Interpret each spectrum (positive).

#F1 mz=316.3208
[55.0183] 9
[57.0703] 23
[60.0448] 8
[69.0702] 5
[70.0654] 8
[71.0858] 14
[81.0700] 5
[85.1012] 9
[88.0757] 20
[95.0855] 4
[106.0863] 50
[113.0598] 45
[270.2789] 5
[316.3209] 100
Composition C19H42NO2+; not identified further. Retention 4.7 min.
Peak formulas, by exact mass: 55.0183 C3H3O+ | 57.0703 C4H9+ | 69.0702 C5H9+ | 71.0858 C5H11+ | 81.0700 C6H9+ | 85.1012 C6H13+ | 95.0855 C7H11+ | 270.2789 C17H36NO+ (C2H6O lost) | 316.3209 C19H42NO2+ precursor

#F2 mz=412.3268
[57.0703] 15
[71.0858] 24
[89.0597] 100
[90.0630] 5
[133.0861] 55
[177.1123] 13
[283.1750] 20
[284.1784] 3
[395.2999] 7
Likely formula C20H42O7 ([M+NH4]+, ion C20H46NO7+). Class: Organooxygen compounds. Retention 4.7 min.
Peak formulas, by exact mass: 57.0703 C4H9+ | 71.0858 C5H11+ | 89.0597 C4H9O2+ | 133.0861 C6H13O3+ | 177.1123 C8H17O4+ | 283.1750 C12H27O7+ | 395.2999 C20H43O7+ (NH3 lost)
Possible structures for C20H42O7 [M+NH4]+ (probability): CCCCCCCCOCCOCCOCCOCCOCCOCCO, p=47% | CCCCC(CC)COCCOCCOCCOCCOCCOCCO, p=4% | none of these, p=49%

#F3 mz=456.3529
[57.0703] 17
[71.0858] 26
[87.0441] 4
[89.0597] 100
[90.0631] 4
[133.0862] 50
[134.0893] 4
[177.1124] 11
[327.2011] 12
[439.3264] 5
Likely formula C22H46O8 ([M+NH4]+, ion C22H50NO8+). Class: Organooxygen compounds. Retention 4.7 min.
Peak formulas, by exact mass: 57.0703 C4H9+ | 71.0858 C5H11+ | 89.0597 C4H9O2+ | 133.0862 C6H13O3+ | 177.1124 C8H17O4+ | 327.2011 C14H31O8+ | 439.3264 C22H47O8+ (NH3 lost)
Possible structures for C22H46O8 [M+NH4]+ (probability): CCCCCCCCOCCOCCOCCOCCOCCOCCOCCO, p=47% | CCCCC(CC)COCCOCCOCCOCCOCCOCCOCCO, p=9% | none of these, p=44%

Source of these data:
Organism or sample type: Homo sapiens
Acquired on: Q Exactive
This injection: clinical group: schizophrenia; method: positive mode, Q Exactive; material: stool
Dataset: Schizophrenia and aging study
